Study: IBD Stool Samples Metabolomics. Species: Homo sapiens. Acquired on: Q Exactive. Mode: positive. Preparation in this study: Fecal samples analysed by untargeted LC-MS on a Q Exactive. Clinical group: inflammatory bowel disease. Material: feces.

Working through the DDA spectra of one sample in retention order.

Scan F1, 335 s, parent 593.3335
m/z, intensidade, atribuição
180.102, 654, C10H14NO2+
181.106, 68, 
301.155, 1000, C17H21N2O3+
302.158, 171, 
Annotation: The ion is C33H45N4O6+. Class: Tetrapyrroles and derivatives. Confidence 1.00.

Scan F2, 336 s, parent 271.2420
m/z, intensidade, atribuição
62.061, 71, 
67.055, 65, C5H7+
68.091, 59, 
69.070, 82, C5H9+
79.942, 57, 
80.028, 57, 
81.070, 137, C6H9+
83.086, 98, C6H11+
90.977, 232, 
93.070, 104, C7H9+
94.105, 61, 
95.086, 316, C7H11+
99.044, 74, 
107.086, 157, C8H11+
109.101, 323, C8H13+
111.045, 70, 
119.086, 142, C9H11+
121.101, 349, C9H13+
123.081, 111, 
123.117, 151, C9H15+
133.101, 78, C10H13+
135.117, 85, C10H15+
145.102, 102, C11H13+
147.117, 194, C11H15+
149.133, 183, C11H17+
152.881, 67, 
159.117, 124, C12H15+
161.133, 177, C12H17+
163.148, 200, C12H19+
167.819, 60, 
173.133, 71, C13H17+
175.148, 179, C13H19+
201.164, 167, C15H21+
215.180, 127, C16H23+
254.212, 121, 
271.242, 1000, precursor
Annotation: The ion is C20H31+. Confidence 1.00.

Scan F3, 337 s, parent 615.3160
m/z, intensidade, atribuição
111.972, 44, 
148.073, 267, C7H11NNaO+
202.084, 1000, C10H13NNaO2+
203.088, 132, 
261.828, 47, 
313.153, 94, C16H22N2NaO3+
315.168, 878, 
316.172, 117, 
327.168, 263, 
328.718, 47, 
343.223, 156, C17H31N2O5+
406.313, 46, 
409.160, 45, 
447.550, 47, 
598.007, 49, 
Annotation: C33H44N4NaO6+; most likely C33H44N4O6 as [M+Na]+. No structure assigned. Confidence 0.95.
Chance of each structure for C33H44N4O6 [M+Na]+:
  C=CC1=C(C)C(Cc2[nH]c(CC3=C(CCC(=O)O)C(C)C(=CC4NC(=O)C(C)C4CC)N3)c(CCC(=O)O)c2C)NC1=O: 0.14
  not listed: 0.86

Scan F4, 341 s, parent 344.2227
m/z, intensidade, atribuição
69.070, 72, C5H9+
84.081, 201, C5H10N+ tetrahydropyridinium (piperidine type)
86.097, 832, C5H12N+
87.100, 42, 
89.060, 50, 
95.086, 43, 
98.097, 115, C6H12N+
112.076, 207, C6H10NO+
135.044, 1000, C8H7O2+
136.048, 70, 
163.076, 52, 
222.185, 102, C14H24NO+
344.222, 812, precursor
Annotation: [M+H]+, C21H29NO3, O=C(CCCCCCC=Cc1ccc2c(c1)OCO2)N1CCCCC1, Piperolein B [level 2]

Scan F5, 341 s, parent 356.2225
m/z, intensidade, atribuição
57.070, 173, C4H9+
67.055, 64, C5H7+
69.070, 57, C5H9+
74.097, 161, C4H12N+
81.070, 127, C6H9+
86.097, 64, C5H12N+
90.977, 169, 
91.054, 79, C7H7+
91.890, 66, 
93.070, 68, C7H9+
95.086, 149, C7H11+
97.101, 48, C7H13+
107.086, 127, C8H11+
109.101, 73, C8H13+
119.086, 44, C9H11+
121.102, 81, C9H13+
123.117, 62, C9H15+
131.049, 93, C9H7O+
133.102, 160, C10H13+
135.044, 1000, C8H7O2+
135.117, 336, C10H15+
136.048, 46, 
136.121, 60, 
147.117, 71, C11H15+
161.060, 92, C10H9O2+
161.096, 55, C11H13O+
161.133, 94, C12H17+
163.148, 56, C12H19+
187.149, 43, C14H19+
215.108, 71, C14H15O2+
215.179, 46, C16H23+
220.935, 128, 
255.138, 99, C17H19O2+
261.186, 52, C17H25O2+
288.923, 70, 
356.220, 52, precursor
Annotation: The ion is C22H30NO3+. Confidence 1.00.

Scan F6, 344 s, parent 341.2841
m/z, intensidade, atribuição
81.070, 157, C6H9+
85.065, 107, C5H9O+
93.070, 75, C7H9+
95.086, 188, C7H11+
105.034, 75, C7H5O+
107.086, 118, C8H11+
109.101, 136, C8H13+
119.086, 58, C9H11+
121.101, 117, C9H13+
123.117, 71, C9H15+
133.102, 100, C10H13+
135.117, 188, C10H15+
145.102, 91, C11H13+
147.117, 88, C11H15+
149.133, 120, C11H17+
159.117, 165, C12H15+
161.133, 79, C12H17+
163.076, 107, 
163.148, 76, C12H19+
171.117, 57, C13H15+
173.133, 80, C13H17+
175.148, 67, C13H19+
177.128, 73, C12H17O+
187.148, 114, C14H19+
189.164, 70, C14H21+
201.164, 59, C15H21+
202.084, 141, 
213.164, 169, C16H21+
215.180, 67, C16H23+
227.180, 149, C17H23+
229.195, 57, C17H25+
241.195, 90, C18H25+
323.274, 1000, C24H35+
324.277, 325, 
325.153, 86, 
341.284, 880, precursor
Annotation: The ion is C24H37O+. Confidence 1.00.

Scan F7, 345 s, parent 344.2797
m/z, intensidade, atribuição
57.070, 43, C4H9+
67.055, 66, C5H7+
69.070, 137, C5H9+
71.086, 53, C5H11+
76.040, 1000, C2H6NO2+
81.070, 124, C6H9+
83.086, 73, C6H11+
86.097, 118, C5H12N+
90.055, 43, C3H8NO2+
93.070, 47, C7H9+
95.086, 125, C7H11+
97.065, 42, C6H9O+
97.101, 113, C7H13+
107.086, 46, C8H11+
109.101, 82, C8H13+
111.117, 49, C8H15+
121.102, 84, C9H13+
123.117, 53, C9H15+
135.044, 109, C8H7O2+
135.117, 110, C10H15+
149.133, 45, C11H17+
202.085, 42, 
233.227, 44, C17H29+
326.269, 196, C19H36NO3+
327.272, 64, 
Annotation: The ion is C19H38NO4+. Confidence 1.00.

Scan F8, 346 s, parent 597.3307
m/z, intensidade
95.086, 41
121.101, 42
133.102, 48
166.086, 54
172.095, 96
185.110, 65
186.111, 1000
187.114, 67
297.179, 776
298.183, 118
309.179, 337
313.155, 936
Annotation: Not annotated.

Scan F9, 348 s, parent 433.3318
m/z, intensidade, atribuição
57.070, 80, C4H9+
69.070, 307, C5H9+
81.070, 208, C6H9+
89.060, 84, 
91.889, 111, 
95.086, 244, C7H11+
97.065, 177, C6H9O+
99.044, 97, C5H7O2+
105.070, 126, C8H9+
107.017, 91, 
107.086, 121, C8H11+
109.101, 145, C8H13+
119.086, 164, C9H11+
120.012, 215, 
121.102, 120, C9H13+
122.027, 190, 
125.097, 91, C8H13O+
132.048, 92, 
145.102, 80, C11H13+
147.117, 210, C11H15+
151.076, 149, C9H11O2+
152.079, 90, 
159.117, 88, C12H15+
160.043, 143, 
161.132, 354, C12H17+
179.038, 654, 
196.064, 323, 
253.195, 406, 
271.206, 1000, C19H27O+
272.210, 206, 
273.222, 81, C19H29O+
289.217, 975, C19H29O2+
290.220, 224, 
326.269, 218, 
358.241, 261, 
433.332, 220, precursor
Annotation: The ion is C27H45O4+. Confidence 0.99.
Chance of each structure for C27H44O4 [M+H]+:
  Gitogenin, CC1CCC2(OC1)OC1CC3C4CCC5CC(O)C(O)CC5(C)C4CCC3(C)C1C2C: 0.26
  CC1CCC2(OC1)OC1CC3C4CCC5C(O)C(O)CCC5(C)C4CCC3(C)C1C2C: 0.04
  CC1CCC2(OC1)OC1CC3C4CCC5CCCCC5(C)C4C(O)C(O)C3(C)C1C2C: 0.04
  5beta-spirostan-1beta,3alpha-diol, CC1CCC2(OC1)OC1CC3C4CCC5CC(O)CC(O)C5(C)C4CCC3(C)C1C2C: 0.04
  not listed: 0.62

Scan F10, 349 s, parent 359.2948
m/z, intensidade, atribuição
67.055, 192, C5H7+
81.070, 872, C6H9+
83.086, 190, C6H11+
93.070, 210, C7H9+
95.086, 829, C7H11+
97.101, 125, C7H13+
107.086, 337, C8H11+
109.101, 592, C8H13+
121.102, 626, C9H13+
123.117, 240, C9H15+
133.102, 128, C10H13+
135.117, 1000, C10H15+
136.121, 105, 
137.133, 145, C10H17+
147.117, 130, C11H15+
149.133, 894, C11H17+
150.136, 148, 
151.112, 139, 
159.117, 110, 
161.133, 125, C12H17+
163.148, 518, C12H19+
167.107, 115, C10H15O2+
175.148, 121, C13H19+
177.128, 164, C12H17O+
177.164, 281, C13H21+
181.123, 234, C11H17O2+
189.164, 172, C14H21+
195.139, 307, C12H19O2+
203.180, 156, C15H23+
209.154, 176, C13H21O2+
217.195, 108, C16H25+
249.185, 245, C16H25O2+
263.201, 210, C17H27O2+
323.274, 205, C24H35+
341.284, 178, C24H37O+
359.295, 899, precursor
Annotation: Neutral formula C24H40O3 ([M+H-H2O]+); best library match Lithocholic acid, SMILES CC(CCC(=O)O)C1CCC2C3CCC4CC(O)CCC4(C)C3CCC12C.

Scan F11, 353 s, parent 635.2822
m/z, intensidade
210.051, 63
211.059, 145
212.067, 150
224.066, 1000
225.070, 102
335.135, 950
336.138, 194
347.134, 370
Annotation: Unknown.

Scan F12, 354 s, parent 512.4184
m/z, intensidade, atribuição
89.060, 1000, C4H9O2+
133.086, 640, C6H13O3+
134.090, 45, 
177.113, 107, C8H17O4+
239.149, 41, C10H23O6+
327.202, 313, C14H31O8+
328.205, 61, 
Annotation: C26H58NO8+; most likely C26H54O8 as [M+NH4]+. No structure assigned. Class: Organooxygen compounds. Confidence 0.94.
Chance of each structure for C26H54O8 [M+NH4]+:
  Dodecylheptaglycol, CCCCCCCCCCCCOCCOCCOCCOCCOCCOCCOCCO: 0.30
  CCCCCCCCCCC(C)OCCOCCOCCOCCOCCOCCOCCO (in silico): 0.05
  not listed: 0.65

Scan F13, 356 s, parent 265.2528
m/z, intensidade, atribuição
55.055, 237, C4H7+
57.071, 245, C4H9+
67.055, 254, C5H7+
69.070, 747, C5H9+
71.086, 177, C5H11+
81.070, 496, C6H9+
83.086, 626, C6H11+
85.101, 87, C6H13+
91.888, 79, 
93.070, 192, C7H9+
95.086, 533, C7H11+
97.065, 79, C6H9O+
97.101, 457, C7H13+
98.984, 188, 
99.081, 73, C6H11O+
107.086, 236, C8H11+
109.101, 353, C8H13+
111.081, 115, C7H11O+
111.117, 273, C8H15+
121.102, 263, C9H13+
122.072, 140, 
123.081, 79, C8H11O+
123.118, 167, C9H15+
125.133, 82, C9H17+
135.117, 252, C10H15+
137.133, 83, C10H17+
149.024, 73, 
149.133, 285, C11H17+
151.149, 112, C11H19+
163.149, 180, C12H19+
165.164, 123, C12H21+
177.164, 87, C13H21+
191.180, 70, C14H23+
225.139, 75, 
247.242, 494, C18H31+
265.253, 1000, precursor
Annotation: The ion is C18H33O+. Confidence 1.00.

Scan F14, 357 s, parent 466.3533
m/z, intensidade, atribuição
81.070, 89, C6H9+
89.060, 301, 
95.086, 74, C7H11+
107.086, 61, C8H11+
109.101, 58, C8H13+
121.102, 61, C9H13+
133.086, 195, 
135.117, 89, C10H15+
147.117, 88, C11H15+
149.133, 71, C11H17+
161.133, 59, C12H17+
177.112, 43, 
189.165, 49, C14H21+
195.139, 75, C12H19O2+
201.165, 43, C15H21+
215.180, 96, C16H23+
221.154, 65, C14H21O2+
243.211, 53, C18H27+
247.169, 67, C16H23O2+
261.186, 49, C17H25O2+
275.201, 63, C18H27O2+
283.175, 172, 
321.258, 49, C24H33+
339.269, 118, C24H35O+
340.272, 41, 
357.279, 1000, C24H37O2+
358.283, 272, 
Annotation: C27H48NO5+; most likely C27H44O5 as [M+NH4]+. No structure assigned. Confidence 0.96.

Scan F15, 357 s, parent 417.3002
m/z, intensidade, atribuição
55.055, 101, C4H7+
57.070, 121, C4H9+
69.070, 168, C5H9+
71.086, 117, C5H11+
81.070, 257, C6H9+
93.070, 62, C7H9+
95.086, 227, C7H11+
97.101, 127, C7H13+
101.060, 89, C5H9O2+
107.086, 78, C8H11+
109.101, 108, C8H13+
111.044, 195, C6H7O2+
121.065, 90, C8H9O+
129.055, 200, C6H9O3+
135.117, 82, C10H15+
137.060, 1000, C8H9O2+
147.066, 87, C6H11O4+
149.097, 170, C10H13O+
149.133, 72, C11H17+
161.132, 72, C12H17+
165.091, 957, C10H13O2+
166.094, 108, 
175.112, 89, C12H15O+
177.092, 202, C11H13O2+
189.092, 64, C12H13O2+
191.107, 147, C12H15O2+
199.113, 63, C14H15O+
201.113, 216, C10H17O4+
203.107, 143, C13H15O2+
205.123, 187, C13H17O2+
207.102, 169, C12H15O3+
217.123, 103, C14H17O2+
273.222, 73, C19H29O+
399.290, 149, C26H39O3+
401.218, 119, 
417.299, 98, precursor
Annotation: Best ion formula, uncertain: C26H41O4+. Confidence 0.76.

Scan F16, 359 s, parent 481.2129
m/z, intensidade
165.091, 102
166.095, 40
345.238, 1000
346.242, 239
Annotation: No annotation.

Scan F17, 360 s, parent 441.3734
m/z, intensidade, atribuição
81.070, 337, C6H9+
83.086, 152, C6H11+
93.070, 273, C7H9+
95.086, 1000, C7H11+
105.070, 188, C8H9+
107.086, 483, C8H11+
109.101, 723, C8H13+
111.081, 319, C7H11O+
119.086, 381, C9H11+
121.102, 574, C9H13+
123.117, 256, C9H15+
133.102, 410, C10H13+
135.117, 514, C10H15+
137.133, 161, C10H17+
145.102, 190, C11H13+
147.117, 352, C11H15+
149.133, 438, C11H17+
159.117, 247, C12H15+
161.133, 391, C12H17+
163.148, 481, C12H19+
165.091, 245, C10H13O2+
173.133, 182, C13H17+
175.148, 400, C13H19+
177.164, 315, C13H21+
187.149, 175, C14H19+
189.164, 349, C14H21+
201.165, 222, C15H21+
203.180, 466, C15H23+
215.180, 296, C16H23+
217.195, 209, C16H25+
219.174, 190, C15H23O+
221.190, 173, C15H25O+
229.195, 297, C17H25+
247.205, 189, C17H27O+
423.363, 233, C30H47O+
441.375, 160, precursor
Annotation: The ion is C30H49O2+. Confidence 1.00.

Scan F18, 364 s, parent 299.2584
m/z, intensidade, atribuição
55.055, 212, C4H7+
57.070, 1000, C4H9+
67.055, 350, C5H7+
69.070, 568, C5H9+
71.086, 943, C5H11+
73.065, 83, C4H9O+
79.055, 130, C6H7+
81.070, 801, C6H9+
83.086, 606, C6H11+
89.060, 108, 
93.070, 94, C7H9+
95.086, 550, C7H11+
97.101, 742, C7H13+
107.086, 301, C8H11+
109.101, 436, C8H13+
111.117, 311, C8H15+
119.086, 137, C9H11+
121.101, 176, C9H13+
123.117, 466, C9H15+
125.133, 120, C9H17+
133.102, 203, C10H13+
135.117, 114, C10H15+
137.133, 117, C10H17+
141.128, 744, C9H17O+
142.131, 91, 
147.117, 172, C11H15+
149.133, 84, C11H17+
161.133, 137, C12H17+
163.148, 99, C12H19+
165.128, 85, 
175.149, 135, 
245.227, 340, C18H29+
253.253, 146, C17H33O+
263.237, 187, C18H31O+
281.248, 118, C18H33O2+
299.258, 297, precursor
Annotation: The ion is C18H35O3+. Class: Fatty Acyls. Confidence 1.00.
